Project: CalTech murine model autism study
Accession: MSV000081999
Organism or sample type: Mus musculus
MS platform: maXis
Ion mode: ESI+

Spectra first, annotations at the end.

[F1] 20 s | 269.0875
'119.0347','30'; '132.0768','56' = C4H10N3O2+; '132.1017','17'; '133.0531','12'; '136.0612','503'; '137.0451','999' = C5H5N4O+ (piece *n1cnc2c(=O)nc[nH]c21); '138.0494','51'
[F2] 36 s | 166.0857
'84.9298','27'; '84.9579','63'; '103.0511','25'; '109.0664','35'; '119.0489','47' = C8H7O+; '120.0799','999' = C8H10N+; '121.0887','55'; '122.0269','29'; '122.8759','37'; '123.0346','45'; '125.9861','139'; '132.0411','35'; '143.9973','69'; '147.0410','31'; '149.0031','45'; '149.0651','69'; '155.0130','36'; '166.0862','755' = precursor
[F3] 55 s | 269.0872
'119.0321','16'; '136.0613','596'; '137.0453','999' = C5H5N4O+ (piece *n1cnc2c(=O)nc[nH]c21); '138.0487','66'
[F4] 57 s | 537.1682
'90.9754','93'; '119.0316','51'; '136.0613','477' = C5H6N5+; '137.0445','999'; '138.0474','93'; '159.0483','62'; '167.0824','57'; '268.0993','420'; '269.0885','422' = C11H9N8O+; '270.0842','91'; '270.1079','49'; '321.9582','46'; '327.3335','64'; '358.9409','62'; '414.9489','49'; '449.0933','73'; '501.0110','60'; '507.8152','64'
[F5] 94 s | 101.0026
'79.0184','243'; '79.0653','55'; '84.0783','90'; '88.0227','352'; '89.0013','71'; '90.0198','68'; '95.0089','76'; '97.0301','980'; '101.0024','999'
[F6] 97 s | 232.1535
'85.0281','186' = C4H5O2+; '86.0310','6'; '144.0993','13'; '173.0793','97' = C8H13O4+; '174.0858','8'; '232.1537','999' = precursor
[F7] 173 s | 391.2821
'81.0704','56' = C6H9+; '145.0999','74' = C11H13+; '146.1085','58'; '147.1152','53' = C11H15+; '161.1313','136' = C12H17+; '177.1277','93'; '179.1081','48'; '199.1518','49'; '228.1849','48'; '233.1559','75'; '237.1575','49'; '313.2206','60'; '327.2617','66'; '337.2565','65'; '355.2632','999' = C24H35O2+; '356.2675','125'; '373.2707','830' = C24H37O3+; '374.2803','137' = C24H38O3+•
[F8] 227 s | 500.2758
'88.0413','133'; '98.9862','156'; '133.0905','133'; '145.0923','147'; '163.1366','137'; '194.9758','133'; '215.1785','166' = C16H23+; '267.2669','156' = C18H35O+; '310.9580','260'; '359.2551','999' = C23H35O3+; '381.1121','147'; '414.1048','189'; '440.2753','133'; '443.0884','161'; '454.7310','147'; '457.3253','142'; '482.2702','440'; '500.2807','895' = precursor
[F9] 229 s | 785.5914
'173.1323','31'; '175.1100','36'; '175.1466','63' = C13H19+; '184.0734','197'; '189.1624','31'; '201.1615','28'; '215.1764','59'; '243.2066','39'; '339.2632','73'; '357.2777','999' = C24H37O2+; '358.2840','207'; '375.2873','182' = C24H39O3+; '393.3008','30'; '395.2119','36'; '605.5496','67' = C39H73O4+; '767.5844','43'; '782.5762','44'; '785.5943','228' = precursor
[F10] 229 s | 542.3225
'104.1062','198' = C5H14NO+; '124.9998','73' = C2H6O4P+; '162.0224','59'; '184.0727','999' = C5H15NO4P+; '185.0761','56'; '395.2204','41' = C25H31O4+; '399.2579','45'; '413.2502','60'; '431.2453','116'; '467.2849','60'; '498.4958','90'; '510.0081','102'; '524.3097','100' = C28H47NO6P+; '527.2692','57'; '528.7609','47'; '539.5076','49'; '540.3056','49'; '542.3250','956' = precursor
[F11] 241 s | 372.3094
'85.0283','276' = C4H5O2+; '86.0302','18'; '109.0994','26'; '124.0920','24'; '144.1053','22'; '155.1237','19'; '184.1169','19'; '189.0747','22'; '211.2112','51'; '234.9567','19'; '254.9824','26'; '291.1050','17'; '292.8979','19'; '295.1927','24'; '313.2365','46' = C18H33O4+; '314.2388','39'; '352.6748','21'; '372.3083','999' = precursor
[F12] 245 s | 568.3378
'86.0990','28'; '124.9993','24'; '135.1197','18'; '146.9826','65' = C4H4O4P+; '184.0233','18'; '184.0719','999' = C5H15NO4P+; '185.0762','93'; '383.2604','34'; '385.2793','40'; '452.0001','20'; '459.6544','18'; '482.7102','18'; '507.2453','76'; '513.0222','20'; '540.9615','21'; '550.3430','18'; '566.3215','144'; '568.3378','556' = precursor
[F13] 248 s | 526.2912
'79.0522','23'; '93.0675','45'; '129.0712','37'; '131.0813','24'; '145.1008','25' = C11H13+; '195.0044','28' = C5H8O6P+; '198.0515','25' = C5H13NO5P+; '216.0621','51' = C5H15NO6P+; '311.2347','31'; '354.2509','24'; '385.2737','423' = C25H37O3+; '386.2737','150'; '463.2168','23'; '481.2313','54' = C25H38O7P+; '508.2765','173'; '509.2847','47' = C27H44NO6P+•; '524.2748','183'; '526.2919','999' = precursor
[F14] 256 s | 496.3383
'86.0959','13'; '104.1053','14'; '124.9996','61' = C2H6O4P+; '184.0730','999' = C5H15NO4P+; '185.0748','54'; '186.0797','15'; '313.2759','15'; '478.3216','13'; '494.3279','13'; '496.3391','653' = precursor
[F15] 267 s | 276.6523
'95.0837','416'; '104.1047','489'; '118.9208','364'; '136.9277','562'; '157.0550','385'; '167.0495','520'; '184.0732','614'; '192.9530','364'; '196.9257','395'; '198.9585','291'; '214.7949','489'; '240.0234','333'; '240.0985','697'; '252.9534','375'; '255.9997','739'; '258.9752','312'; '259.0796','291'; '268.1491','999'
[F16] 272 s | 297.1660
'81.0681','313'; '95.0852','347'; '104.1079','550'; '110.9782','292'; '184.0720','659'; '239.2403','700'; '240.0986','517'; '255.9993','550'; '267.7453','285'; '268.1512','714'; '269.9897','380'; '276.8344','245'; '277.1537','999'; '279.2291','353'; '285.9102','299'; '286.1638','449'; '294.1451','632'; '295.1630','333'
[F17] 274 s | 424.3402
'84.0810','22' = C5H10N+; '85.0288','275' = C4H5O2+; '107.0789','24'; '111.1164','42' = C8H15+; '121.1023','38'; '144.1026','62'; '155.0100','27'; '167.1427','56' = C11H19O+; '179.1459','22'; '181.0537','29'; '210.0114','24'; '281.1689','24'; '331.2161','25'; '343.2164','26'; '381.6965','26'; '413.2477','26'; '422.2091','24'; '424.3420','999' = precursor
[F18] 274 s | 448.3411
'85.0284','225' = C4H5O2+; '95.0787','29'; '107.0747','31'; '107.0868','31'; '119.0853','27' = C9H11+; '131.0847','106' = C10H11+; '137.0428','37'; '144.1019','50' = C7H14NO2+; '157.1012','30' = C12H13+; '159.1145','39'; '161.0964','49'; '166.0647','28' = C12H8N+; '171.1146','24'; '172.1118','24' = C12H14N+; '259.2422','27' = C19H31+; '327.6822','36'; '389.2672','31' = C24H37O4+; '448.3409','999' = precursor
[F19] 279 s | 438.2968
'84.0805','9' = C5H10N+; '142.0254','13' = C2H9NO4P+; '155.0096','21' = C3H8O5P+; '198.0527','12' = C5H13NO5P+; '266.2833','288' = C18H36N+; '267.2877','41'; '284.2935','82' = C18H38NO+; '285.2968','7'; '364.2601','30' = C18H39NO4P+; '365.2615','6'; '395.2535','15'; '396.2544','8'; '420.2862','44' = C21H43NO5P+; '421.2883','12'; '438.2969','999' = precursor
[F20] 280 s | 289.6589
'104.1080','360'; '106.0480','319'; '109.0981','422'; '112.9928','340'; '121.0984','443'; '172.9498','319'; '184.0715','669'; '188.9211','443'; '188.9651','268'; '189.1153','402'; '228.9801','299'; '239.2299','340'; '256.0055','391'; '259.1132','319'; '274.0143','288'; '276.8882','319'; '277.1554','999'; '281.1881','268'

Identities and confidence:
F1 (269.0875): Inosine, O=c1nc[nH]c2c1ncn2C1OC(CO)C(O)C1O; C10H12N4O5, [M+H]+. No standard was run. Class: Purine nucleosides.
Possible structures for C10H12N4O5 [M+H]+ (probability): Inosine, O=c1nc[nH]c2c1ncn2C1OC(CO)C(O)C1O (0.91) | something else (0.09)
F2 (166.0857): Likely formula C9H11NO2 ([M+H]+, ion C9H12NO2+).
Possible structures for C9H11NO2 [M+H]+ (probability): Phenylalanine, NC(Cc1ccccc1)C(=O)O (0.26) | something else (0.74)
F3 (269.0872): Inosine, O=c1nc[nH]c2c1ncn2C1OC(CO)C(O)C1O; C10H12N4O5, [M+H]+. No standard was run. Class: Purine nucleosides.
Possible structures for C10H12N4O5 [M+H]+ (probability): Inosine, O=c1nc[nH]c2c1ncn2C1OC(CO)C(O)C1O (0.91) | something else (0.09)
F4 (537.1682): Composition C20H25N8O10+; not identified further.
Possible structures for C10H12N4O5 [2M+H]+ (probability): Inosine, O=c1nc[nH]c2c1ncn2C1OC(CO)C(O)C1O (0.30) | something else (0.70)
F5 (101.0026): No confident match or formula.
F6 (232.1535): CAR 4:0, C11H21NO4, [M+H]+ (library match).
F7 (391.2821): Composition C24H39O4+; not identified further. Class: Steroids and steroid derivatives.
F8 (500.2758): Formula only (level 4): ion C25H43NO7P+; adduct uncertain.
F9 (785.5914): Likely formula C48H80O8 ([M+H]+, ion C48H81O8+).
F10 (542.3225): Lipid: LPC 20:5 (C28H48NO7P, [M+H]+).
F11 (372.3094): Composition C21H42NO4+; not identified further.
F12 (568.3378): Composition C30H51NO7P+; not identified further.
F13 (526.2912): Composition C27H45NO7P+; not identified further.
F14 (496.3383): Composition C24H51NO7P+; not identified further.
F15 (276.6523): Not annotated.
F16 (297.1660): Not annotated.
F17 (424.3402): Composition C25H46NO4+; not identified further.
F18 (448.3411): [M+H]+ of CAR 20:4, C27H45NO4 (rule-based lipid annotation).
F19 (438.2968): C21H44NO6P, seen as [M+H]+: LPE O-16:1.
F20 (289.6589): No confident match or formula.
